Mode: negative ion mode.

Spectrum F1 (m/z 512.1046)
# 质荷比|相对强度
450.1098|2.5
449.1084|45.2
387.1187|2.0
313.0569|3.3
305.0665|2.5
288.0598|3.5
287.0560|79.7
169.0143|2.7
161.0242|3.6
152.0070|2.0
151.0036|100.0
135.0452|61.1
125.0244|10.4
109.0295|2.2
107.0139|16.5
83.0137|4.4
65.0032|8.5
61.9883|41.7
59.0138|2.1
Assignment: Level 4: C21H22NO14-. Collision energy 27.5.

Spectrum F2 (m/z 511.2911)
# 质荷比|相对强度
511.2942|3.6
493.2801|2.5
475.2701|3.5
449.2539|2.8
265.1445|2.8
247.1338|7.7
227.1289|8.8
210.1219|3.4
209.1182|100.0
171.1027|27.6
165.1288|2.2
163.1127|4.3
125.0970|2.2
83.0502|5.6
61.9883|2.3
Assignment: Ion C27H43O9-, likely [M-H]- of C27H44O9; structure open. Class: Fatty Acyls. (p = 0.94). Collision energy 27.5.

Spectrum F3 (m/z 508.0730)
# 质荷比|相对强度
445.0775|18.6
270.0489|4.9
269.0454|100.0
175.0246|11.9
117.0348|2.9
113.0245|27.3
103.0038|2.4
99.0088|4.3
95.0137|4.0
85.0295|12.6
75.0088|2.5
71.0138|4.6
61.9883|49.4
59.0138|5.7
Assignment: The ion is best explained as C21H18NO14-. Collision energy 27.5.

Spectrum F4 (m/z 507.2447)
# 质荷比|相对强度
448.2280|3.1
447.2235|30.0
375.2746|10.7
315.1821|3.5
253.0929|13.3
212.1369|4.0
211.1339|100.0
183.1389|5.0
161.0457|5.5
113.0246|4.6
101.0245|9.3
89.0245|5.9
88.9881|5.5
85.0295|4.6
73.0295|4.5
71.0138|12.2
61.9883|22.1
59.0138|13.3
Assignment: Composition C23H39O12-; not identified further. (p = 0.99). Collision energy 27.5.

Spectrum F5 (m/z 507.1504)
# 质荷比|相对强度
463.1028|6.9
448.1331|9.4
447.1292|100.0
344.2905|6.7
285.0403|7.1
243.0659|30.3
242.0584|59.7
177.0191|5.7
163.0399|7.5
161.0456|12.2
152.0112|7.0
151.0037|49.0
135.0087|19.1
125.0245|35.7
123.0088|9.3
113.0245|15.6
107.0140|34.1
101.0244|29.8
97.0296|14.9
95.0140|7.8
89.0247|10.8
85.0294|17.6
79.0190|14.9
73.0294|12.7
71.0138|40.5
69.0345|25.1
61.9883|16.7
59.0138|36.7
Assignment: Composition C24H27O12-; not identified further. (p = 0.99). Collision energy 27.5.

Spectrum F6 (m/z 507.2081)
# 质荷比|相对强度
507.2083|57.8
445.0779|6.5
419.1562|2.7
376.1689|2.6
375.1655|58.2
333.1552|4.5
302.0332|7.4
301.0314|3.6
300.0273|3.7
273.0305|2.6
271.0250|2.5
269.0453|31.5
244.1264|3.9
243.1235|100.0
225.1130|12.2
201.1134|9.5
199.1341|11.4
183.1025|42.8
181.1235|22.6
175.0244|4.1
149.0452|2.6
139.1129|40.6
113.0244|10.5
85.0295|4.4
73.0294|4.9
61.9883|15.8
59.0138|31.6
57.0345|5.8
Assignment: Composition C22H35O13-; not identified further. (p = 0.97). Collision energy 27.5.

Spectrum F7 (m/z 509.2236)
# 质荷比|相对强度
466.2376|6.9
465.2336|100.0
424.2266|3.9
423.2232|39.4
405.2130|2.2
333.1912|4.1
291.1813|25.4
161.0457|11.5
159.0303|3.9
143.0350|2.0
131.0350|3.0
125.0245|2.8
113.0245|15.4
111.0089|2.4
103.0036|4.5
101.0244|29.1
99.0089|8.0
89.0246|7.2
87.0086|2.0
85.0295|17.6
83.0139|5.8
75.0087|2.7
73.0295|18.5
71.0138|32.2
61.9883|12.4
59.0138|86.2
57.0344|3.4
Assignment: Composition C22H37O13-; not identified further. (p = 0.99). Collision energy 27.5.

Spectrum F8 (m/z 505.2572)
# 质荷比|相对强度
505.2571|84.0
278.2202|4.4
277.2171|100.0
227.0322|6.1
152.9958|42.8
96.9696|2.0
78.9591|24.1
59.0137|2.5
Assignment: Fragments are those of a lysophosphatidylglycerol. Mass fits LPG 18:3, C24H43O9P, as [M-H]-. Collision energy 27.5.

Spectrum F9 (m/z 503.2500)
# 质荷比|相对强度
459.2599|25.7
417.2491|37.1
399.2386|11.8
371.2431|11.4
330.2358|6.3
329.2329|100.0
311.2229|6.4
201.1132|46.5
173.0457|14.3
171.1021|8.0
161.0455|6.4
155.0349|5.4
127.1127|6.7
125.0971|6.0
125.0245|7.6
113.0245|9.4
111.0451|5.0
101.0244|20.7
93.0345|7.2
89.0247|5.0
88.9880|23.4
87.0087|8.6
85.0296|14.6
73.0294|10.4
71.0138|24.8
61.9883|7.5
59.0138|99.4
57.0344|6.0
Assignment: Composition C24H39O11-; not identified further. (p = 0.99). Collision energy 27.5.

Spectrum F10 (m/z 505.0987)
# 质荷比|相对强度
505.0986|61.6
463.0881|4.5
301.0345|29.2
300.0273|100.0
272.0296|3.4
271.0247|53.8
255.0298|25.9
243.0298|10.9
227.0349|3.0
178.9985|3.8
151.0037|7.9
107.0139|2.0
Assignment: [M-H]-, C23H22O13, CC(=O)OCC1OC(Oc2c(-c3ccc(O)c(O)c3)oc3cc(O)cc(O)c3c2=O)C(O)C(O)C1O, Quercetin-3-O-glucosyl-6''-acetate [level 2] No standard was run, so an isomer is possible. Collision energy 27.5.

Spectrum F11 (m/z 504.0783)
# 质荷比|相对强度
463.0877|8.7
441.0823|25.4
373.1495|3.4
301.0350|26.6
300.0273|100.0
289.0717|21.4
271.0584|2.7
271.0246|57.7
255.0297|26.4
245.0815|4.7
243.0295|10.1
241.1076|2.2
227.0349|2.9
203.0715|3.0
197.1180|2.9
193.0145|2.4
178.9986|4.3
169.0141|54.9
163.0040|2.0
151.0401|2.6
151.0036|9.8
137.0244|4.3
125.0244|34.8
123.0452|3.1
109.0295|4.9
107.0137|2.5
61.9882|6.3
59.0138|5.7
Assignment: Best formula C22H19NO13 as [M-H]-; not identified further. Collision energy 27.5.

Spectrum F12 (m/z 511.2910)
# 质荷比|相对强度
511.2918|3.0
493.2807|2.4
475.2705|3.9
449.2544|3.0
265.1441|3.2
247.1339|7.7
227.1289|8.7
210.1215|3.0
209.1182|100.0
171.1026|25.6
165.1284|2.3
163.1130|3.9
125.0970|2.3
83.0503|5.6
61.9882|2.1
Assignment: Ion C27H43O9-, likely [M-H]- of C27H44O9; structure open. (p = 0.94). Collision energy 27.5.

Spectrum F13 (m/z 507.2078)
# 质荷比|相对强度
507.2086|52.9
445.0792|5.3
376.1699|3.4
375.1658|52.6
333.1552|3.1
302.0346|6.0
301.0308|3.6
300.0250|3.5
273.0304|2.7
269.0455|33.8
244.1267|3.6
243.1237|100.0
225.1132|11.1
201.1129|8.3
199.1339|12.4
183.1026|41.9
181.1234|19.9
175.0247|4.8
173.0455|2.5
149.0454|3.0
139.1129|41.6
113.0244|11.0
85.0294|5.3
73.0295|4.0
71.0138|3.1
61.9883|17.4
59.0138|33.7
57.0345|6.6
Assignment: Composition C22H35O13-; not identified further. (p = 0.97). Collision energy 27.5.

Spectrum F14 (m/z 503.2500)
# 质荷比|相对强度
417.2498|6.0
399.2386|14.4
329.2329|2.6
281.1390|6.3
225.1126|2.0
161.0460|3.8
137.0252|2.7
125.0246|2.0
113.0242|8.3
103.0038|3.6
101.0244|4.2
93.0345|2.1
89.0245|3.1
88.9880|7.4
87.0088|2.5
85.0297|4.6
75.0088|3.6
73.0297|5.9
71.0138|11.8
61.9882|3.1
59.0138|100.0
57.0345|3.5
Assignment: Composition C24H39O11-; not identified further. Class: Prenol lipids. (p = 0.99). Collision energy 27.5.

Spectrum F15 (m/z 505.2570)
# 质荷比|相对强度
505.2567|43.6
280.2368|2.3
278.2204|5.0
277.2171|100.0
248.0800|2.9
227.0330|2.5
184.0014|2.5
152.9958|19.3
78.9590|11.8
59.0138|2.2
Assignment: Level 3: LPG 18:3 | C24H43O9P | [M-H]-. Double-bond position and branching are not determined. Collision energy 27.5.

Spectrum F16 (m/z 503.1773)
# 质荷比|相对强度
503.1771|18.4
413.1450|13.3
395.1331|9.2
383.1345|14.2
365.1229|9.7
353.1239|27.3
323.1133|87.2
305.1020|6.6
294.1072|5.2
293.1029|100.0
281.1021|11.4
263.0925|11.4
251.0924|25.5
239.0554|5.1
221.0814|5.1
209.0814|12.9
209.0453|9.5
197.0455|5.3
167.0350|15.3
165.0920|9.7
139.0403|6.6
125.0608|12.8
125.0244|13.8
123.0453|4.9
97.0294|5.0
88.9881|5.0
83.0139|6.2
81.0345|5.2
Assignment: Ion C22H31O13-, likely [M-H]- of C22H32O13; structure open. (p = 0.99). Collision energy 27.5.

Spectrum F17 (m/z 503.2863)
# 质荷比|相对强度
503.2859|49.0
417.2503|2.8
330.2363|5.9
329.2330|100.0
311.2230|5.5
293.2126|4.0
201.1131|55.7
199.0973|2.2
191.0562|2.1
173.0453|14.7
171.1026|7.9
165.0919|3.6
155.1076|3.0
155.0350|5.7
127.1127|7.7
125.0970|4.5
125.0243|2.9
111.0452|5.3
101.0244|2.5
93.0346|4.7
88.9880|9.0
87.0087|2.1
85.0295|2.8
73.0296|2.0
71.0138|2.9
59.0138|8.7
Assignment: Composition C25H43O10-; not identified further. (p = 0.98). Collision energy 27.5.

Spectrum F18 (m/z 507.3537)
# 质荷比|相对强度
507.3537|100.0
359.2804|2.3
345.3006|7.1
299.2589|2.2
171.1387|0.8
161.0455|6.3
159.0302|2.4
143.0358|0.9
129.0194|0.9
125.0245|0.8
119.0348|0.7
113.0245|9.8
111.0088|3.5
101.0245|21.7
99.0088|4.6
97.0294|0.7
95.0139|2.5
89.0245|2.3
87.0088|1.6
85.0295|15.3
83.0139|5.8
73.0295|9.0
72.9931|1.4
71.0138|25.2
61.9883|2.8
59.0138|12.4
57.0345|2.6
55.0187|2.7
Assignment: Composition C26H51O9-; not identified further. (p = 0.99). Collision energy 27.5.

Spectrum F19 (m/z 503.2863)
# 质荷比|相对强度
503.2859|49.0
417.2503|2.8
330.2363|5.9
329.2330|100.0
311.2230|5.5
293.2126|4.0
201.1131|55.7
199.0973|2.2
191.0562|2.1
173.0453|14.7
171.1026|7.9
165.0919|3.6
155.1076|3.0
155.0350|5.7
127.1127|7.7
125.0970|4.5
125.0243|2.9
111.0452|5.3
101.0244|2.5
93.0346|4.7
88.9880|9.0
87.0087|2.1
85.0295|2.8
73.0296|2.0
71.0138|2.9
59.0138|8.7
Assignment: Composition C25H43O10-; not identified further. (p = 0.98). Collision energy 27.5.

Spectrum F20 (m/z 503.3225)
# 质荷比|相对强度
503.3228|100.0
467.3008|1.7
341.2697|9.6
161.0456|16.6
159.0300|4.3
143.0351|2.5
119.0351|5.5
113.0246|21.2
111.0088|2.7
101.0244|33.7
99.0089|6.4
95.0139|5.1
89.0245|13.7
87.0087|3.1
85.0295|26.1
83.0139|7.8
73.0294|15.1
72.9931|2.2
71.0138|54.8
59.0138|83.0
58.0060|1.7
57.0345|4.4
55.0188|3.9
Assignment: Composition C26H47O9-; not identified further. (p = 0.93). Collision energy 27.5.

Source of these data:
Organism listed for the study: Biancaea decapetala
MS platform: Q Exactive
Data set: Reference metabolome of Biancaea decapetala, several tissues, redundant spectra removed
